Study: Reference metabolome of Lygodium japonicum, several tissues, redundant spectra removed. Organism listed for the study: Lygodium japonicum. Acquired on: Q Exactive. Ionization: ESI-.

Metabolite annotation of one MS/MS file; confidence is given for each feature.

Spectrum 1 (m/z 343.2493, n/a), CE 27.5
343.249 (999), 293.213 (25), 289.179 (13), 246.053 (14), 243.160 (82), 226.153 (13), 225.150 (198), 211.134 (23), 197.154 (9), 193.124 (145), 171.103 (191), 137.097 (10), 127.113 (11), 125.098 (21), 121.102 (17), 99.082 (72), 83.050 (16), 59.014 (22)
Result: Likely formula C19H36O5 ([M-H]-, ion C19H35O5-). Class: Fatty Acyls. Confidence 1.00.
Peak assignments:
59.014: C2H3O2-
83.050: C5H7O-
99.082: C6H11O-
121.102: C9H13-
125.098: C8H13O-
127.113: C8H15O-
137.097: C9H13O-
171.103: C9H15O3-
211.134: C12H19O3-
225.150: C13H21O3-
243.160: C13H23O4-
293.213: C18H29O3- (loss of CH6O2)
343.249: C19H35O5- (precursor)
Structure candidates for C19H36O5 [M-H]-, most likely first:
30% 9,13-dihydroxy-12-methoxyoctadec-10-enoic acid, CCCCCC(O)C(C=CC(O)CCCCCCCC(=O)O)OC
5% 9,13-dihydroxy-10-methoxyoctadec-11-enoic acid, CCCCCC(O)C=CC(OC)C(O)CCCCCCCC(=O)O
4% 12,13-dihydroxy-11-methoxy-9-octadecenoic acid, CCCCCC(O)C(O)C(C=CCCCCCCCC(=O)O)OC
61% not listed

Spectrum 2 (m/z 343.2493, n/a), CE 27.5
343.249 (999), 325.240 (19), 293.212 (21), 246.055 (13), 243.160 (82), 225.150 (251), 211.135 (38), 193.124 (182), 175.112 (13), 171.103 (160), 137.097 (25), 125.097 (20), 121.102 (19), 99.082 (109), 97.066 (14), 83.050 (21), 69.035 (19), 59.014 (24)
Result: Likely formula C19H36O5 ([M-H]-, ion C19H35O5-). Confidence 1.00.
Peak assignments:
59.014: C2H3O2-
69.035: C4H5O-
83.050: C5H7O-
97.066: C6H9O-
99.082: C6H11O-
121.102: C9H13-
125.097: C8H13O-
137.097: C9H13O-
171.103: C9H15O3-
211.135: C12H19O3-
225.150: C13H21O3-
243.160: C13H23O4-
293.212: C18H29O3- (loss of CH6O2)
325.240: C19H33O4- (loss of H2O)
343.249: C19H35O5- (precursor)
Structure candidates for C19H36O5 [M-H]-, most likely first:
30% 9,13-dihydroxy-12-methoxyoctadec-10-enoic acid, CCCCCC(O)C(C=CC(O)CCCCCCCC(=O)O)OC
5% 9,13-dihydroxy-10-methoxyoctadec-11-enoic acid, CCCCCC(O)C=CC(OC)C(O)CCCCCCCC(=O)O
4% 12,13-dihydroxy-11-methoxy-9-octadecenoic acid, CCCCCC(O)C(O)C(C=CCCCCCCCC(=O)O)OC
61% not listed

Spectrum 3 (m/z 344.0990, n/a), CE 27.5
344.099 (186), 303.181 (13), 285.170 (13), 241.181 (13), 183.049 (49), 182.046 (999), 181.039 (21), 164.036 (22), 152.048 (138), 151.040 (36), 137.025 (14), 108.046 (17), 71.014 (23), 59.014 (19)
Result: Likely formula C14H19NO9 ([M-H]-, ion C14H18NO9-). Class: Organooxygen compounds. Confidence 0.99.
Peak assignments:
152.048: C8H8O3-•
182.046: C8H8NO4-
344.099: C14H18NO9- (precursor)

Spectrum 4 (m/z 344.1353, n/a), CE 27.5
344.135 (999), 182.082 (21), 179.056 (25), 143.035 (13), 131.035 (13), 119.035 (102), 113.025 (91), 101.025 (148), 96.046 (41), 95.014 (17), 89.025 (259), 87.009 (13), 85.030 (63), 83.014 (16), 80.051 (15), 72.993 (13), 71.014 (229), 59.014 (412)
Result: Likely formula C15H23NO8 ([M-H]-, ion C15H22NO8-). Confidence 0.98.
Peak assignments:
59.014: C2H3O2-
71.014: C3H3O2-
85.030: C4H5O2-
89.025: C3H5O3-
95.014: C5H3O2-
96.046: C5H6NO-
101.025: C4H5O3-
113.025: C5H5O3-
119.035: C4H7O4-
179.056: C6H11O6-
182.082: C9H12NO3-
344.135: C15H22NO8- (precursor)

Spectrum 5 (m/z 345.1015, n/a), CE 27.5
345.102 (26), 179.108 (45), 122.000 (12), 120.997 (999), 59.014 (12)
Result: Likely formula C15H22O7S ([M-H]-, ion C15H21O7S-). Confidence 0.96.
Peak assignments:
120.997: C3H5O3S-
179.108: C11H15O2-
345.102: C15H21O7S- (precursor)
Structure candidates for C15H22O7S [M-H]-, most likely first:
12% CC(=O)OC(CSC1CCC(=O)OC(C)CCC(=O)C1)C(=O)O
6% CC1CCCCCC(=O)C(=O)CC(SCC(O)C(=O)O)C(=O)O1 (in silico)
82% not listed

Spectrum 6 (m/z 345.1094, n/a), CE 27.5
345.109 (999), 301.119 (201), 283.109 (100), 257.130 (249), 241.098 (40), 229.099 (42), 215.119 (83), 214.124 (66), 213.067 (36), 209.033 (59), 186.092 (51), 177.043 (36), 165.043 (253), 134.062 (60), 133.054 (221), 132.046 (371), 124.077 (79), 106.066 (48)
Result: Likely formula C17H18N2O6 ([M-H]-, ion C17H17N2O6-). Confidence 0.98.
Peak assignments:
106.066: C7H8N-
124.077: C7H10NO-
132.046: C8H6NO-
133.054: C8H7NO-•
134.062: C8H8NO-
165.043: C8H7NO3-•
186.092: C12H12NO-
209.033: C9H7NO5-•
213.067: C12H9N2O2-
214.124: C14H16NO-
215.119: C13H15N2O-
229.099: C13H13N2O2-
241.098: C14H13N2O2-
257.130: C15H17N2O2- (loss of C2O4)
283.109: C16H15N2O3- (loss of CH2O3)
301.119: C16H17N2O4- (loss of CO2)
345.109: C17H17N2O6- (precursor)

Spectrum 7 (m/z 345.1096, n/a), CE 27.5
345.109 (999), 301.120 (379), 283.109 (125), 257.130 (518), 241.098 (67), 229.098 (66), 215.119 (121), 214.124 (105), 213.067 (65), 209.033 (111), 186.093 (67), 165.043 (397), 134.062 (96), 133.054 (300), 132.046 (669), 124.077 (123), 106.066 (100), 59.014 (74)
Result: Likely formula C17H18N2O6 ([M-H]-, ion C17H17N2O6-). Confidence 0.98.
Peak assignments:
59.014: C2H3O2-
106.066: C7H8N-
124.077: C7H10NO-
132.046: C8H6NO-
133.054: C8H7NO-•
134.062: C8H8NO-
165.043: C8H7NO3-•
186.093: C12H12NO-
209.033: C9H7NO5-•
213.067: C12H9N2O2-
214.124: C14H16NO-
215.119: C13H15N2O-
229.098: C13H13N2O2-
257.130: C15H17N2O2- (loss of C2O4)
283.109: C16H15N2O3- (loss of CH2O3)
301.120: C16H17N2O4- (loss of CO2)
345.109: C17H17N2O6- (precursor)

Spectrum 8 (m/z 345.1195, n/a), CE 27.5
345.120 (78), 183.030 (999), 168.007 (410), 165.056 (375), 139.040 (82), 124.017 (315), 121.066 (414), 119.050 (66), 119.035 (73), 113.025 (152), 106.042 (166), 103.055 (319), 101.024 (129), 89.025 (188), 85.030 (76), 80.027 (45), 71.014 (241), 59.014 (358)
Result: Likely formula C15H22O9 ([M-H]-, ion C15H21O9-). Confidence 0.98.
Peak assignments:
59.014: C2H3O2-
71.014: C3H3O2-
85.030: C4H5O2-
89.025: C3H5O3-
101.024: C4H5O3-
103.055: C8H7-
106.042: C7H6O-•
113.025: C5H5O3-
119.035: C4H7O4-
119.050: C8H7O-
121.066: C8H9O-
124.017: C6H4O3-•
139.040: C7H7O3-
165.056: C9H9O3-
168.007: C7H4O5-•
183.030: C8H7O5-
345.120: C15H21O9- (precursor)
Structure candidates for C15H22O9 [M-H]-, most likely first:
21% aucubin, OCC1=CC(O)C2C=COC(OC3OC(CO)C(O)C(O)C3O)C12
12% 8-epi-Grandifloric acid, O=C(O)C1CCC2C=COC(OC3OC(CO)C(O)C(O)C3O)C21
67% not listed

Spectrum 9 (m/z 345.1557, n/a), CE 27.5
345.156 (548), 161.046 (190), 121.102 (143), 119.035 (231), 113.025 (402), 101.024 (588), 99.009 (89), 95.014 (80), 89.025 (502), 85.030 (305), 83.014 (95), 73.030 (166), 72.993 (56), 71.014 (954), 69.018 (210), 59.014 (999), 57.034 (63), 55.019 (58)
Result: Likely formula C16H26O8 ([M-H]-, ion C16H25O8-). Confidence 0.99.
Peak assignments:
55.019: C3H3O-
57.034: C3H5O-
59.014: C2H3O2-
71.014: C3H3O2-
72.993: C2HO3-
73.030: C3H5O2-
83.014: C4H3O2-
85.030: C4H5O2-
89.025: C3H5O3-
95.014: C5H3O2-
99.009: C4H3O3-
101.024: C4H5O3-
113.025: C5H5O3-
119.035: C4H7O4-
121.102: C9H13-
161.046: C6H9O5-
345.156: C16H25O8- (precursor)

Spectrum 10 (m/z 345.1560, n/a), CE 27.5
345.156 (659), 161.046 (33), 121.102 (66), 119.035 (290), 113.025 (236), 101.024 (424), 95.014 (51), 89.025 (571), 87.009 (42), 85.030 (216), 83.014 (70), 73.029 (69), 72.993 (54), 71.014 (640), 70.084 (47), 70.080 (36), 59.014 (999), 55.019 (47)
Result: Likely formula C16H26O8 ([M-H]-, ion C16H25O8-). Confidence 0.99.
Peak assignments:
55.019: C3H3O-
59.014: C2H3O2-
71.014: C3H3O2-
72.993: C2HO3-
73.029: C3H5O2-
83.014: C4H3O2-
85.030: C4H5O2-
87.009: C3H3O3-
89.025: C3H5O3-
95.014: C5H3O2-
101.024: C4H5O3-
113.025: C5H5O3-
119.035: C4H7O4-
121.102: C9H13-
345.156: C16H25O8- (precursor)

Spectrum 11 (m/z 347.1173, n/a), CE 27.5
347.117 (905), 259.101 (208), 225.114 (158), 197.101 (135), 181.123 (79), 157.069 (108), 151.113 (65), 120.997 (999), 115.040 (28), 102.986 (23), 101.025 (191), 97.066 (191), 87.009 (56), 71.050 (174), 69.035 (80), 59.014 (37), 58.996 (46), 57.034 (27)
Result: Ion formula probably C15H23O7S-. Confidence 0.69.
Peak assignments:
58.996: C2H3S-
69.035: C4H5O-
71.050: C4H7O-
87.009: C3H3O3-
97.066: C6H9O-
101.025: C4H5O3-
120.997: C3H5O3S-
151.113: C10H15O-
157.069: C8H13OS-
181.123: C11H17O2-
197.101: C11H17OS-
225.114: C12H17O4-
259.101: C12H19O4S- (loss of C3H4O3)
347.117: C15H23O7S- (precursor)

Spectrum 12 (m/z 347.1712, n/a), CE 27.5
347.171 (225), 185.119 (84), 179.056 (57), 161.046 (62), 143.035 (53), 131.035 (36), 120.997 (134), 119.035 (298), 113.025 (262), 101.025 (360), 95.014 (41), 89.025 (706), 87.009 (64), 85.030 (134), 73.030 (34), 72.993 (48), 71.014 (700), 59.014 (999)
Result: The ion is C16H27O8-. Confidence 1.00.
Peak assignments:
59.014: C2H3O2-
71.014: C3H3O2-
72.993: C2HO3-
85.030: C4H5O2-
87.009: C3H3O3-
89.025: C3H5O3-
95.014: C5H3O2-
101.025: C4H5O3-
113.025: C5H5O3-
119.035: C4H7O4-
143.035: C6H7O4-
161.046: C6H9O5-
179.056: C6H11O6-
185.119: C10H17O3-
347.171: C16H27O8- (precursor)
